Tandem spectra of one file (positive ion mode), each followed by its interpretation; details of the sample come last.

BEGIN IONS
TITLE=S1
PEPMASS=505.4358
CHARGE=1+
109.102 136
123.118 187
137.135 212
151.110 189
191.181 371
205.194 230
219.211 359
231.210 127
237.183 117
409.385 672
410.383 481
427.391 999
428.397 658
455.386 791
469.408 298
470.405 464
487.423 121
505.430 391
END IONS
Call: C31H57N2O3+ fits the precursor and fragments; [M+H]+ of C31H56N2O3. Structure not assigned. Retention time: 16.5 min.
Peak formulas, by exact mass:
- 109.102 C8H13+
- 123.118 C9H15+
- 151.110 C10H15O+
- 191.181 C14H23+
- 205.194 C15H25+
- 219.211 C16H27+
- 231.210 C17H27+
- 237.183 C15H25O2+
- 409.385 C30H49+ (CH8N2O3 lost)
- 487.423 C31H55N2O2+ (H2O lost)
- 505.430 C31H57N2O3+ precursor

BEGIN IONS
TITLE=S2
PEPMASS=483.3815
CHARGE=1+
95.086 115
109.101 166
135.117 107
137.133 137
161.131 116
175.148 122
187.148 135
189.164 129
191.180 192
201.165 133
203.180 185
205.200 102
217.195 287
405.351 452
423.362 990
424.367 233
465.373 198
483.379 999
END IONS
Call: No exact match. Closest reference: 4,5,9,9,13,20,20-heptamethyl-24-oxahexacyclo[17.3.2.0<1,18>.0<4,17>.0<5,14>.0< 8,13>]tetracos-10-yl acetate, CC(=O)OC1CCC2(C)C(CCC3(C)C2CCC2C4C5OCC4(CCC5(C)C)CCC23C)C1(C)C ([M+H-H2O]+ 467.3884), shifted by +15.9949 (+O). Ion formula C32H51O3+. Treat the relationship as a lead only. Retention time: 16.6 min.
Peak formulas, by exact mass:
- 95.086 C7H11+
- 109.101 C8H13+
- 135.117 C10H15+
- 137.133 C10H17+
- 175.148 C13H19+
- 187.148 C14H19+
- 189.164 C14H21+
- 191.180 C14H23+
- 201.165 C15H21+
- 203.180 C15H23+
- 217.195 C16H25+
- 423.362 C30H47O+ (C2H4O2 lost)
- 483.379 C32H51O3+ precursor

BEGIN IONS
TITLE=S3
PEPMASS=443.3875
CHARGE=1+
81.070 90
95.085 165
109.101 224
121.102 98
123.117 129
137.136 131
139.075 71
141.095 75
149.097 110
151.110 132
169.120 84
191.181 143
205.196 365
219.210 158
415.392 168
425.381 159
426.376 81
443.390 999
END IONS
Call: Likely formula C30H50O2 ([M+H]+, ion C30H51O2+). (p = 0.92). Retention time: 16.7 min.
Ranked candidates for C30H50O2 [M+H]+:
- Friedelin 3,4-lactone, CC1OC(=O)CCC2C1(C)CCC1C2(C)CCC2(C)C3CC(C)(C)CCC3(C)CCC12C 0.06
- CC1C(=O)OCCC2C1(C)CCC1C2(C)CCC2(C)C3CC(C)(C)CCC3(C)CCC12C 0.05
- none of these 0.89
Peak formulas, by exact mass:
- 81.070 C6H9+
- 95.085 C7H11+
- 109.101 C8H13+
- 123.117 C9H15+
- 139.075 C8H11O2+
- 149.097 C10H13O+
- 151.110 C10H15O+
- 169.120 C10H17O2+
- 191.181 C14H23+
- 205.196 C15H25+
- 219.210 C16H27+
- 415.392 C29H51O+ (CO lost)
- 425.381 C30H49O+ (H2O lost)
- 443.390 C30H51O2+ precursor

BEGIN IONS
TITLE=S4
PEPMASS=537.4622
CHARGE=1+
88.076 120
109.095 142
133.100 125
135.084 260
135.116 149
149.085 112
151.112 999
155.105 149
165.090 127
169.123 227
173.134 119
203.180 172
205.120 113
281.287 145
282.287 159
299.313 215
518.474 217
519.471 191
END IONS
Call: The ion is C32H61N2O4+. Another ion of the same compound would help confirm this. (p = 0.95). Retention time: 16.7 min.
Peak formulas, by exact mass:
- 88.076 C4H10NO+
- 135.116 C10H15+
- 151.112 C10H15O+
- 155.105 C9H15O2+
- 165.090 C10H13O2+
- 169.123 C10H17O2+
- 203.180 C15H23+

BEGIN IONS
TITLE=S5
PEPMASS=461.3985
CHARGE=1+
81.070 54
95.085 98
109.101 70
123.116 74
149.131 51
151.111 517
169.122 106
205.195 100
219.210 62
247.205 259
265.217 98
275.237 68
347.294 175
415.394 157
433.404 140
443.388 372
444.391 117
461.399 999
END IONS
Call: Best ion formula, uncertain: C30H53O3+. (p = 0.82). Retention time: 16.7 min.
Peak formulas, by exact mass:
- 81.070 C6H9+
- 95.085 C7H11+
- 109.101 C8H13+
- 123.116 C9H15+
- 151.111 C10H15O+
- 169.122 C10H17O2+
- 205.195 C15H25+
- 219.210 C16H27+
- 247.205 C17H27O+
- 265.217 C17H29O2+
- 275.237 C19H31O+
- 347.294 C23H39O2+
- 415.394 C29H51O+ (CH2O2 lost)
- 433.404 C29H53O2+ (CO lost)
- 443.388 C30H51O2+ (H2O lost)
- 461.399 C30H53O3+ precursor

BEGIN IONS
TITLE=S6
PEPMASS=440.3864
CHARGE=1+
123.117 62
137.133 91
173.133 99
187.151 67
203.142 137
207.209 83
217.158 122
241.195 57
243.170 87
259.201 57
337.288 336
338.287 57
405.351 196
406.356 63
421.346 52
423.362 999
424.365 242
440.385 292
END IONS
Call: Likely formula C30H46O ([M+NH4]+, ion C30H50NO+). (p = 0.93). Retention time: 16.8 min.
Peak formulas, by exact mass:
- 123.117 C9H15+
- 137.133 C10H17+
- 173.133 C13H17+
- 203.142 C14H19O+
- 207.209 C15H27+
- 217.158 C15H21O+
- 241.195 C18H25+
- 337.288 C25H37+
- 338.287 C24H36N+
- 405.351 C30H45+ (H2O + NH3 lost)
- 423.362 C30H47O+ (NH3 lost)
- 440.385 C30H50NO+ precursor

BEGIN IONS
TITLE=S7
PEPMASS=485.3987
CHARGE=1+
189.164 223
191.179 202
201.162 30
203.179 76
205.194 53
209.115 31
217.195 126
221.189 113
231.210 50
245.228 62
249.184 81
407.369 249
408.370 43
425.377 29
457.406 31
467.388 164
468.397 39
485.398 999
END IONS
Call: The ion is C32H53O3+. Class: Prenol lipids. (p = 1.00). Retention time: 17.0 min.
Peak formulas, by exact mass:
- 189.164 C14H21+
- 191.179 C14H23+
- 201.162 C15H21+
- 203.179 C15H23+
- 205.194 C15H25+
- 209.115 C12H17O3+
- 217.195 C16H25+
- 221.189 C15H25O+
- 231.210 C17H27+
- 245.228 C18H29+
- 249.184 C16H25O2+
- 407.369 C30H47+ (C2H6O3 lost)
- 425.377 C30H49O+ (C2H4O2 lost)
- 457.406 C31H53O2+ (CO lost)
- 467.388 C32H51O2+ (H2O lost)
- 485.398 C32H53O3+ precursor

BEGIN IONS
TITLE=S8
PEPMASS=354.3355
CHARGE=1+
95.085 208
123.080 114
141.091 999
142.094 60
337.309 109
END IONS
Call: Best ion formula, uncertain: C22H44NO2+. (p = 0.80). Retention time: 17.1 min.
Peak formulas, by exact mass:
- 95.085 C7H11+
- 123.080 C8H11O+
- 141.091 C8H13O2+
- 337.309 C22H41O2+ (NH3 lost)

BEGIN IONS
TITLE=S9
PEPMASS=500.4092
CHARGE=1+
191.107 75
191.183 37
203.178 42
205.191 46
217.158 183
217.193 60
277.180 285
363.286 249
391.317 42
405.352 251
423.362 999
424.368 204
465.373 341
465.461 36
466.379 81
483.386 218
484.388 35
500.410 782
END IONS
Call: Likely formula C32H50O3 ([M+NH4]+, ion C32H54NO3+). (p = 0.95). Retention time: 17.1 min.
Peak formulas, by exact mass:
- 191.107 C12H15O2+
- 203.178 C15H23+
- 217.158 C15H21O+
- 217.193 C16H25+
- 277.180 C17H25O3+
- 363.286 C23H39O3+
- 391.317 C25H43O3+
- 405.352 C30H45+ (C2H9NO3 lost)
- 423.362 C30H47O+ (C2H7NO2 lost)
- 465.373 C32H49O2+ (H2O + NH3 lost)
- 483.386 C32H51O3+ (NH3 lost)
- 500.410 C32H54NO3+ precursor

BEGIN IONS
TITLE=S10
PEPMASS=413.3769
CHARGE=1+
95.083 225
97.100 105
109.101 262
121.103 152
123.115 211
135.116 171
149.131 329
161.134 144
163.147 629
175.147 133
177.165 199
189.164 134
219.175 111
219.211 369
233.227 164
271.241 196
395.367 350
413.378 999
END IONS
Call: Likely formula C29H48O ([M+H]+, ion C29H49O+). (p = 0.73). Retention time: 17.1 min.
Peak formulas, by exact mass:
- 97.100 C7H13+
- 109.101 C8H13+
- 123.115 C9H15+
- 135.116 C10H15+
- 163.147 C12H19+
- 175.147 C13H19+
- 177.165 C13H21+
- 189.164 C14H21+
- 219.175 C15H23O+
- 219.211 C16H27+
- 233.227 C17H29+
- 271.241 C20H31+
- 395.367 C29H47+ (H2O lost)
- 413.378 C29H49O+ precursor

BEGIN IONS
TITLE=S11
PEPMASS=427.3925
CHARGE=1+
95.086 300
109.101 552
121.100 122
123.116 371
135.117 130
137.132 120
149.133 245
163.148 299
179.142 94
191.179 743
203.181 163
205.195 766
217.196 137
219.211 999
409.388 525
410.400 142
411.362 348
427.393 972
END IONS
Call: Likely formula C30H50O ([M+H]+, ion C30H51O+). Class: Prenol lipids. (p = 0.86). Retention time: 17.1 min.
Peak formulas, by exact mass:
- 95.086 C7H11+
- 109.101 C8H13+
- 123.116 C9H15+
- 135.117 C10H15+
- 137.132 C10H17+
- 163.148 C12H19+
- 179.142 C12H19O+
- 191.179 C14H23+
- 203.181 C15H23+
- 205.195 C15H25+
- 217.196 C16H25+
- 219.211 C16H27+
- 411.362 C29H47O+ (CH4 lost)
- 427.393 C30H51O+ precursor

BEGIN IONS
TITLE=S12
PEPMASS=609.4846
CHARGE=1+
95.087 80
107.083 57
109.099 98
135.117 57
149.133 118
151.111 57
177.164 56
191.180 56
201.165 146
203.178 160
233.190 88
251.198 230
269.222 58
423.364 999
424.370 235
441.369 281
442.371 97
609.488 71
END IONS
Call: The ion is C40H65O4+. (p = 0.99). Retention time: 17.1 min.
Peak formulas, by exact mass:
- 95.087 C7H11+
- 109.099 C8H13+
- 135.117 C10H15+
- 151.111 C10H15O+
- 177.164 C13H21+
- 191.180 C14H23+
- 201.165 C15H21+
- 203.178 C15H23+
- 233.190 C16H25O+
- 251.198 C16H27O2+
- 423.364 C30H47O+
- 441.369 C30H49O2+
- 609.488 C40H65O4+ precursor

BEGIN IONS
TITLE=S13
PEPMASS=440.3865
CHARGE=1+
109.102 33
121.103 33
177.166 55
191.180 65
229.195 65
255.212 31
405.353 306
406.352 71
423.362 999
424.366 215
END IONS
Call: The ion is C30H50NO+. (p = 0.99). Retention time: 17.2 min.
Peak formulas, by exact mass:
- 191.180 C14H23+
- 229.195 C17H25+
- 405.353 C30H45+ (H2O + NH3 lost)
- 423.362 C30H47O+ (NH3 lost)

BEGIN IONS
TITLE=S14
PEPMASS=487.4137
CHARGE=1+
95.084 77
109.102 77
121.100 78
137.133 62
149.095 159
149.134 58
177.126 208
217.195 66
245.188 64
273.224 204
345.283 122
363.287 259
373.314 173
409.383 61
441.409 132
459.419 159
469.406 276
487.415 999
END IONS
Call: Precursor ion composition C32H55O3+; no structure assigned. Retention time: 17.2 min.
Peak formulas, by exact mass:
- 95.084 C7H11+
- 109.102 C8H13+
- 137.133 C10H17+
- 149.095 C10H13O+
- 177.126 C12H17O+
- 217.195 C16H25+
- 245.188 C17H25O+
- 363.287 C23H39O3+
- 409.383 C30H49+ (C2H6O3 lost)
- 441.409 C31H53O+ (CH2O2 lost)
- 459.419 C31H55O2+ (CO lost)
- 469.406 C32H53O2+ (H2O lost)
- 487.415 C32H55O3+ precursor

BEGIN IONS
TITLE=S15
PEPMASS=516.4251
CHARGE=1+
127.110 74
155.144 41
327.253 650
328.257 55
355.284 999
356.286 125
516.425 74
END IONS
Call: Likely formula C29H54O6 ([M+NH4]+, ion C29H58NO6+). Class: Glycerolipids. (p = 0.99). Retention time: 17.2 min.
Peak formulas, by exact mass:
- 155.144 C10H19O+
- 327.253 C19H35O4+
- 355.284 C21H39O4+
- 516.425 C29H58NO6+ precursor

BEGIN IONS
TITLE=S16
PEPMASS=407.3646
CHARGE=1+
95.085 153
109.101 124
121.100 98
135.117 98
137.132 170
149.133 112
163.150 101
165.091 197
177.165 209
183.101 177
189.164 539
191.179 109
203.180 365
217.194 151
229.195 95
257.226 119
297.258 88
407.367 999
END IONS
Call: The ion is C30H47+. Possibly formed in the source. (p = 0.96). Retention time: 17.2 min.
Peak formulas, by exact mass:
- 95.085 C7H11+
- 109.101 C8H13+
- 135.117 C10H15+
- 137.132 C10H17+
- 163.150 C12H19+
- 177.165 C13H21+
- 189.164 C14H21+
- 191.179 C14H23+
- 203.180 C15H23+
- 217.194 C16H25+
- 229.195 C17H25+
- 257.226 C19H29+
- 297.258 C22H33+
- 407.367 C30H47+ precursor

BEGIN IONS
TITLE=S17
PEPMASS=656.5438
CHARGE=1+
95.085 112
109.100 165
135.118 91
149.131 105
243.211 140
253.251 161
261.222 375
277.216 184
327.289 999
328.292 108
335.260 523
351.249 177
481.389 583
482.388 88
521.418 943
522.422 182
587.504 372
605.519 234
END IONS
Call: The ion is C38H74NO7+. (p = 0.94). Retention time: 17.3 min.
Peak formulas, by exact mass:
- 95.085 C7H11+
- 109.100 C8H13+
- 135.118 C10H15+
- 243.211 C18H27+
- 253.251 C17H33O+
- 261.222 C18H29O+
- 277.216 C18H29O2+
- 327.289 C20H39O3+
- 335.260 C21H35O3+
- 351.249 C21H35O4+
- 481.389 C29H53O5+
- 482.388 C28H52NO5+

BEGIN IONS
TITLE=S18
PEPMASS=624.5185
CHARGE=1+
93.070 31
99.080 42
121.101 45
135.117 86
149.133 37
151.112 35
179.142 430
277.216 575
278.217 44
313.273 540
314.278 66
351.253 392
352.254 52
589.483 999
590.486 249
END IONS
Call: Likely formula C37H66O6 ([M+NH4]+, ion C37H70NO6+). Class: Glycerolipids. (p = 0.99). Retention time: 17.3 min.
Peak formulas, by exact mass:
- 99.080 C6H11O+
- 135.117 C10H15+
- 179.142 C12H19O+
- 277.216 C18H29O2+
- 313.273 C19H37O3+
- 351.253 C21H35O4+
- 589.483 C37H65O5+ (H2O + NH3 lost)

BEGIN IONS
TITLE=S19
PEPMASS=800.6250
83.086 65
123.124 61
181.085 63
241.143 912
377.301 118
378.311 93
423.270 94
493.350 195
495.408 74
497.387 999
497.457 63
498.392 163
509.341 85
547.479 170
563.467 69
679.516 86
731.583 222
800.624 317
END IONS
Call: No confident match or formula. Retention time: 17.4 min.

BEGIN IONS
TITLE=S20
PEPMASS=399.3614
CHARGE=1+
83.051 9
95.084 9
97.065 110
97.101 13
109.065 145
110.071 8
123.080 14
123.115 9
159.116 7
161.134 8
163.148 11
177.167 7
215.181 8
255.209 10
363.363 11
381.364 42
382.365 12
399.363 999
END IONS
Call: Likely formula C28H46O ([M+H]+, ion C28H47O+). Class: Steroids and steroid derivatives. (p = 0.95). Retention time: 17.6 min.
Ranked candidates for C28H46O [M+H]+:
- campest-4-en-3-one, CC(C)C(C)CCC(C)C1CCC2C3CCC4=CC(=O)CCC4(C)C3CCC12C 0.43
- CCC(C)CCCC(C)C1CCC2C3CCC4=CC(=O)CCC4(C)C3CCC12C 0.10
- CCC(CCCC1CCC2C3CCC4=CC(=O)CCC4(C)C3CCC12C)C(C)C 0.04
- CC(C)CCCC(C)C1CCC2C3C(C)CC4=CC(=O)CCC4(C)C3CCC12C 0.04
- CC(C)CCCC(C)C1CCC2C3CC(C)C4=CC(=O)CCC4(C)C3CCC12C 0.04
- none of these 0.35
Peak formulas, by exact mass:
- 83.051 C5H7O+
- 95.084 C7H11+
- 97.065 C6H9O+
- 97.101 C7H13+
- 109.065 C7H9O+
- 123.080 C8H11O+
- 123.115 C9H15+
- 159.116 C12H15+
- 163.148 C12H19+
- 215.181 C16H23+
- 255.209 C19H27+
- 399.363 C28H47O+ precursor

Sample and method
Organism or sample type: Euphorbia milii
Acquired on: Maxis II q-TOF
Preparation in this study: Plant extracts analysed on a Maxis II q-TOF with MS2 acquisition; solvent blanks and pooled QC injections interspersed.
Dataset: Various plant parts
